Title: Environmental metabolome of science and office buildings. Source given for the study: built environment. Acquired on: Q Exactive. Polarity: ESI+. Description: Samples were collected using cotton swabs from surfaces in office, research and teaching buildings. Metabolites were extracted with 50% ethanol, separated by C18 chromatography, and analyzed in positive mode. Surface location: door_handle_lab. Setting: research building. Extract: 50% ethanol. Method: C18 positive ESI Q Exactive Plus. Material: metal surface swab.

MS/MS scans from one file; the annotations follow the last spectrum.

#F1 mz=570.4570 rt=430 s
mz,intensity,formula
57.070,38,C4H9+
59.049,10,C3H7O+
69.070,5,C5H9+
71.086,42,C5H11+
85.101,29,C6H13+
87.044,17,C4H7O2+
89.060,100,C4H9O2+
97.101,5,C7H13+
99.117,5,C7H15+
111.117,5,C8H15+
117.091,7,C6H13O2+
130.086,6,
133.086,69,C6H13O3+
177.112,25,C8H17O4+
221.138,5,C10H21O5+
371.227,10,C16H35O9+
553.432,18,C29H61O9+ loss of NH3
570.456,6,precursor
#F2 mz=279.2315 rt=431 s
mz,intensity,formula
57.070,29,C4H9+
67.054,62,C5H7+
69.070,60,C5H9+
79.054,28,C6H7+
81.070,93,C6H9+
83.085,61,C6H11+
93.070,61,C7H9+
95.085,100,C7H11+
107.085,59,C8H11+
109.101,53,C8H13+
121.101,86,C9H13+
135.117,68,C10H15+
149.132,33,C11H17+
153.127,27,C10H17O+
167.143,33,C11H19O+
233.226,55,C17H29+ loss of CH2O2
261.221,34,C18H29O+ loss of H2O
279.232,65,precursor
#F3 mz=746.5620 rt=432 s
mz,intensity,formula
57.070,38,C4H9+
59.049,8,C3H7O+
69.070,5,C5H9+
71.086,40,C5H11+
73.065,8,C4H9O+
85.101,26,C6H13+
87.044,18,C4H7O2+
89.060,100,C4H9O2+
99.117,5,C7H15+
103.039,16,C4H7O3+
117.091,12,C6H13O2+
130.086,7,
131.070,5,C6H11O3+
133.086,62,C6H13O3+
177.112,23,C8H17O4+
221.138,5,C10H21O5+
729.534,5,C37H77O13+ loss of NH3
746.558,5,precursor
#F4 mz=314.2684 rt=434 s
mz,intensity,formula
57.070,5,C4H9+
67.054,3,C5H7+
69.070,5,C5H9+
71.086,4,C5H11+
76.039,4,
81.070,9,C6H9+
83.085,5,C6H11+
85.101,2,C6H13+
90.055,100,C3H8NO2+
91.054,3,
95.085,12,C7H11+
97.101,4,C7H13+
105.033,4,
109.101,8,C8H13+
111.117,2,C8H15+
123.117,3,C9H15+
149.060,25,
314.268,3,precursor
#F5 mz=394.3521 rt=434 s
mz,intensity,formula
57.070,77,C4H9+
69.070,8,C5H9+
71.086,78,C5H11+
81.070,7,C6H9+
85.101,52,C6H13+
87.044,6,C4H7O2+
89.060,100,
95.085,7,C7H11+
97.101,5,C7H13+
99.117,7,C7H15+
107.070,7,C4H11O3+
130.086,5,
133.086,52,
151.096,10,C6H15O4+
177.112,14,
195.123,78,C8H19O5+
377.326,77,C21H45O5+ loss of NH3
378.329,11,
#F6 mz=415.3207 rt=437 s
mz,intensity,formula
81.070,5,C6H9+
83.085,3,C6H11+
95.085,3,C7H11+
109.101,2,C8H13+
133.101,4,C10H13+
147.117,3,C11H15+
173.096,3,C12H13O+
183.117,5,C14H15+
201.127,4,C14H17O+
267.174,3,
285.185,4,C19H25O2+
315.268,4,C22H35O+
337.288,3,C25H37+ loss of C2H6O3
351.304,3,C26H39+ loss of CH2O2 + H2O
361.288,3,C27H37+ loss of 3 H2O
379.299,13,C27H39O+ loss of 2 H2O
397.311,9,C27H41O2+ loss of H2O
415.320,100,precursor
#F7 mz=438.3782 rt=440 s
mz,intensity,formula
57.070,48,C4H9+
59.049,11,C3H7O+
71.086,50,C5H11+
85.101,37,C6H13+
87.044,10,C4H7O2+
89.060,100,
99.117,7,C7H15+
103.039,40,C4H7O3+
103.075,31,C5H11O2+
121.086,6,C5H13O3+
133.086,64,
151.096,5,C6H15O4+
177.112,12,
207.123,7,C9H19O5+
239.149,35,C10H23O6+
253.128,6,
421.355,39,
422.359,6,
#F8 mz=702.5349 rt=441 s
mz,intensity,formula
57.070,32,C4H9+
59.049,6,C3H7O+
69.070,4,
71.086,33,C5H11+
73.028,5,C3H5O2+
73.065,8,C4H9O+
85.101,22,C6H13+
87.044,14,C4H7O2+
89.060,100,C4H9O2+
99.117,4,C7H15+
117.091,9,C6H13O2+
130.086,6,
133.086,64,C6H13O3+
177.112,24,C8H17O4+
221.138,5,C10H21O5+
271.263,4,
315.289,4,
685.508,5,C35H73O12+ loss of NH3
#F9 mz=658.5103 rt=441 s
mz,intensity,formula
57.070,32,C4H9+
59.049,6,C3H7O+
71.086,34,C5H11+
73.065,7,C4H9O+
85.101,24,C6H13+
87.044,11,C4H7O2+
89.060,100,C4H9O2+
99.117,5,C7H15+
117.091,9,C6H13O2+
130.086,6,
133.086,64,C6H13O3+
177.112,23,C8H17O4+
221.138,5,C10H21O5+
271.263,4,C17H35O2+
315.289,4,C19H39O3+
459.280,6,C20H43O11+
641.483,8,C33H69O11+ loss of NH3
658.517,6,precursor
#F10 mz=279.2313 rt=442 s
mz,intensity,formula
57.070,37,C4H9+
67.054,64,C5H7+
69.070,61,C5H9+
71.086,30,C5H11+
81.070,100,C6H9+
83.085,41,C6H11+
93.070,56,C7H9+
95.085,97,C7H11+
107.085,48,C8H11+
109.101,56,C8H13+
121.101,80,C9H13+
135.117,64,C10H15+
149.023,46,
153.127,49,C10H17O+
183.138,30,C11H19O2+ loss of C7H12
233.226,43,C17H29+ loss of CH2O2
261.221,36,C18H29O+ loss of H2O
279.231,95,precursor
#F11 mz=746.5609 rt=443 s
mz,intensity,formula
57.070,30,C4H9+
59.049,8,C3H7O+
71.086,32,C5H11+
73.065,8,C4H9O+
85.101,21,C6H13+
87.044,17,C4H7O2+
89.060,100,C4H9O2+
99.117,4,C7H15+
101.060,4,C5H9O2+
117.091,10,C6H13O2+
129.091,7,C7H13O2+
130.086,7,
131.070,5,C6H11O3+
133.086,64,C6H13O3+
177.112,23,C8H17O4+
183.210,4,C13H27+
221.138,5,C10H21O5+
746.559,4,precursor
#F12 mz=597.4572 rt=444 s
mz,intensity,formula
57.034,6,C3H5O+
57.070,35,C4H9+
59.049,54,C3H7O+
69.070,6,C5H9+
71.086,33,C5H11+
73.065,6,C4H9O+
83.085,5,C6H11+
85.101,21,C6H13+
87.044,12,C4H7O2+
89.060,100,C4H9O2+
105.070,9,C8H9+
115.111,5,C7H15O+
117.091,11,C6H13O2+
130.086,8,
133.086,60,C6H13O3+
173.153,6,C10H21O2+
177.112,16,C8H17O4+
255.232,29,C16H31O2+
#F13 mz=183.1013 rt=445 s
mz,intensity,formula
81.070,30,C6H9+
93.070,37,C7H9+ loss of C3H6O3
95.049,34,C6H7O+ loss of C4H8O2
95.085,51,C7H11+ loss of C3H4O3
97.065,33,C6H9O+ loss of C4H6O2
99.044,30,C5H7O2+ loss of C5H8O
118.967,70,
119.085,24,C9H11+ loss of CH2O2 + H2O
123.044,49,C7H7O2+ loss of C3H8O
123.080,76,C8H11O+ loss of C2H4O2
125.060,87,C7H9O2+ loss of C3H6O
137.096,58,C9H13O+ loss of CH2O2
141.983,82,
143.034,33,
147.080,25,C10H11O+ loss of 2 H2O
155.107,18,C9H15O2+ loss of CO
165.091,100,C10H13O2+ loss of H2O
183.102,50,precursor
#F14 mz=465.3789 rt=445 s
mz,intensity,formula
57.070,40,C4H9+
69.070,5,C5H9+
71.086,42,C5H11+
73.065,3,
81.070,4,
83.085,4,
85.101,27,C6H13+
87.044,4,C4H7O2+
89.060,100,
95.085,5,C7H11+
99.117,4,
130.086,8,
133.086,55,
177.112,15,
201.112,3,
239.149,4,
283.175,14,C12H27O7+
385.293,6,C22H41O5+ loss of C3H12O2
#F15 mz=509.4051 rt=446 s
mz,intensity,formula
57.070,36,C4H9+
59.049,20,C3H7O+
69.070,4,C5H9+
71.086,38,C5H11+
73.065,4,C4H9O+
85.101,26,C6H13+
87.044,6,C4H7O2+
89.060,100,
95.085,4,C7H11+
97.101,4,C7H13+
117.091,7,C6H13O2+
130.086,8,
131.070,5,C6H11O3+
133.086,57,
157.086,5,C8H13O3+
177.112,17,
255.232,7,C16H31O2+
327.201,7,C14H31O8+
#F16 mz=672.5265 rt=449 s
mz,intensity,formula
57.034,3,
57.070,12,C4H9+
59.049,100,C3H7O+
71.085,3,
87.044,4,
89.060,8,C4H9O2+
100.076,2,
101.096,5,C6H13O+
115.112,21,C7H15O+
117.091,11,C6H13O2+
133.086,5,C6H13O3+
173.153,27,C10H21O2+
175.133,3,
231.195,4,C13H27O3+
#F17 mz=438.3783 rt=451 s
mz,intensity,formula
57.070,37,C4H9+
59.049,4,C3H7O+
69.070,4,
71.086,37,C5H11+
85.101,26,C6H13+
89.060,100,
97.101,4,
99.117,4,C7H15+
101.060,4,C5H9O2+
130.086,4,
133.086,65,
151.096,6,C6H15O4+
177.112,15,
183.211,4,
195.123,5,C8H19O5+
239.149,49,C10H23O6+
421.352,36,C23H49O6+ loss of NH3
422.355,6,
#F18 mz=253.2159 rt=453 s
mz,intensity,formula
57.070,36,C4H9+
67.054,32,C5H7+
69.070,86,C5H9+
81.070,78,C6H9+
83.085,66,C6H11+
95.085,100,C7H11+
97.101,57,C7H13+
107.085,28,C8H11+
109.101,65,C8H13+
111.117,32,C8H15+
119.085,28,C9H11+
121.101,29,C9H13+
123.117,29,C9H15+
133.101,35,C10H13+
135.117,31,C10H15+
147.117,37,
217.195,77,C16H25+ loss of 2 H2O
235.205,60,C16H27O+ loss of H2O
#F19 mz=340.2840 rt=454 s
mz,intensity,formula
57.070,4,C4H9+
60.045,22,C2H6NO+
69.070,9,C5H9+
70.065,47,C4H8N+
81.070,9,C6H9+
83.085,10,C6H11+
95.085,10,C7H11+
97.101,8,C7H13+
109.101,8,C8H13+
111.117,4,C8H15+
116.070,99,C5H10NO2+
156.174,7,C10H22N+
263.236,8,C18H31O+ loss of C2H7NO2
280.263,24,C18H34NO+ loss of C2H4O2
298.274,54,C18H36NO2+ loss of C2H2O
299.277,6,
322.274,6,C20H36NO2+ loss of H2O
340.284,100,precursor
#F20 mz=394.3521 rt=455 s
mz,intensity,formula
57.070,35,C4H9+
71.086,35,C5H11+
85.065,14,C5H9O+
85.101,23,C6H13+
86.096,11,
89.060,100,
95.085,5,C7H11+
107.070,10,C4H11O3+
130.086,6,
132.102,8,
133.086,51,
151.096,8,C6H15O4+
177.112,11,
195.123,95,C8H19O5+
196.126,5,
264.232,5,
377.326,30,C21H45O5+ loss of NH3
378.329,5,

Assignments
F1 (570.4570): Ion formula C29H64NO9+; adduct and structure open. Class: Organooxygen compounds.
F2 (279.2315): Ion formula C18H31O2+; adduct and structure open.
F3 (746.5620): Ion C37H80NO13+, likely [M+NH4]+ of C37H76O13; structure open.
Structure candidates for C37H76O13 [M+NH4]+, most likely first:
- CCCCCCCCCCCCCOCCOCCOCCOCCOCCOCCOCCOCCOCCOCCOCCOCCO: 0.30
- CC(C)CCCCCCCCCCOCCOCCOCCOCCOCCOCCOCCOCCOCCOCCOCCOCCO: 0.06
- something else: 0.64
F4 (314.2684): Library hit: CCCCCCCCCCCCCCC(=O)NC(C)C(=O)O; C18H35NO3; [M+H]+. Branching and double-bond position are not determined by this spectrum.
F5 (394.3521): Ion C21H48NO5+, likely [M+NH4]+ of C21H44O5; structure open. Class: Organooxygen compounds. Confidence 0.98.
Structure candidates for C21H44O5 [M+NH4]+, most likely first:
- 2-[2-[2-(2-tridecoxyethoxy)ethoxy]ethoxy]ethanol, CCCCCCCCCCCCCOCCOCCOCCOCCO: 0.30
- 2-[2-[2-[2-(11-methyldodecoxy)ethoxy]ethoxy]ethoxy]ethanol, CC(C)CCCCCCCCCCOCCOCCOCCOCCO: 0.05
- something else: 0.65
F6 (415.3207): Ion C27H43O3+, likely [M+H]+ of C27H42O3; structure open. Class: Steroids and steroid derivatives.
F7 (438.3782): Ion C23H52NO6+, likely [M+NH4]+ of C23H48O6; structure open.
Structure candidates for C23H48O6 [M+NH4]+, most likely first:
- 2-[2-[2-[2-(2-tridecoxyethoxy)ethoxy]ethoxy]ethoxy]ethanol, CCCCCCCCCCCCCOCCOCCOCCOCCOCCO: 0.30
- something else: 0.70
F8 (702.5349): Ion C35H76NO12+, likely [M+NH4]+ of C35H72O12; structure open. Class: Organooxygen compounds.
Structure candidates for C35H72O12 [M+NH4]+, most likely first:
- CCCCCCCCCCCCCOCCOCCOCCOCCOCCOCCOCCOCCOCCOCCOCCO: 0.30
- CC(C)CCCCCCCCCCOCCOCCOCCOCCOCCOCCOCCOCCOCCOCCOCCO: 0.08
- something else: 0.62
F9 (658.5103): Ion formula C33H72NO11+; adduct and structure open. Class: Organooxygen compounds.
F10 (279.2313): Ion formula C18H31O2+; adduct and structure open. Confidence 1.00.
F11 (746.5609): Ion C37H80NO13+, likely [M+NH4]+ of C37H76O13; structure open. Class: Organooxygen compounds.
Structure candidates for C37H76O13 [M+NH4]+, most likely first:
- CCCCCCCCCCCCCOCCOCCOCCOCCOCCOCCOCCOCCOCCOCCOCCOCCO: 0.30
- CC(C)CCCCCCCCCCOCCOCCOCCOCCOCCOCCOCCOCCOCCOCCOCCOCCO: 0.06
- something else: 0.64
F12 (597.4572): Ion C31H65O10+, likely [M+H]+ of C31H64O10; structure open. Class: Organooxygen compounds. Confidence 0.94.
Structure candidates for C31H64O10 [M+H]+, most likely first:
- CCCCCCCCCCCCCOCCOCCOCCOCCOCCOCCOCCOCCOCCO: 0.29
- CC(C)CCCCCCCCCCOCCOCCOCCOCCOCCOCCOCCOCCOCCO: 0.06
- CCCCCCCCCCC(C)COCCOCCOCCOCCOCCOCCOCCOCCOCCO: 0.03
- something else: 0.62
F13 (183.1013): Ion formula C10H15O3+; adduct and structure open. Confidence 1.00.
F14 (465.3789): Ion C25H53O7+, likely [M+H]+ of C25H52O7; structure open. Class: Organooxygen compounds.
Structure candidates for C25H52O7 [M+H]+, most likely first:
- CCCCCCCCCCCCCOCCOCCOCCOCCOCCOCCO: 0.30
- CC(C)CCCCCCCCCCOCCOCCOCCOCCOCCOCCO: 0.12
- something else: 0.58
F15 (509.4051): Ion C27H57O8+, likely [M+H]+ of C27H56O8; structure open. Confidence 0.97.
Structure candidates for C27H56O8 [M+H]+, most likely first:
- CCCCCCCCCCCCCOCCOCCOCCOCCOCCOCCOCCO: 0.30
- CC(C)CCCCCCCCCCOCCOCCOCCOCCOCCOCCOCCO: 0.10
- something else: 0.60
F16 (672.5265): Ion C34H74NO11+, likely [M+NH4]+ of C34H70O11; structure open. Confidence 0.99.
Structure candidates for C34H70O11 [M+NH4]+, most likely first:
- CCCCOC(C)COC(C)COC(C)COC(C)COC(C)COC(C)COC(C)COC(C)COC(C)COC(C)CO: 0.20
- CCCCOCC(C)OCC(C)OCC(C)OCC(C)OCC(C)OCC(C)OCC(C)OCC(C)OCC(C)OCC(C)O (in silico): 0.18
- something else: 0.62
F17 (438.3783): Ion C23H52NO6+, likely [M+NH4]+ of C23H48O6; structure open.
Structure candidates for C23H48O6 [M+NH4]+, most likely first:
- 2-[2-[2-[2-(2-tridecoxyethoxy)ethoxy]ethoxy]ethoxy]ethanol, CCCCCCCCCCCCCOCCOCCOCCOCCOCCO: 0.30
- something else: 0.70
F18 (253.2159): Ion formula C16H29O2+; adduct and structure open. Confidence 1.00.
F19 (340.2840): Ion formula C20H38NO3+; adduct and structure open. Confidence 1.00.
F20 (394.3521): Ion C21H48NO5+, likely [M+NH4]+ of C21H44O5; structure open. Class: Organooxygen compounds.
Structure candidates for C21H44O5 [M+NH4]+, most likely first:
- 2-[2-[2-(2-tridecoxyethoxy)ethoxy]ethoxy]ethanol, CCCCCCCCCCCCCOCCOCCOCCOCCO: 0.30
- 2-[2-[2-[2-(11-methyldodecoxy)ethoxy]ethoxy]ethoxy]ethanol, CC(C)CCCCCCCCCCOCCOCCOCCOCCO: 0.05
- something else: 0.65
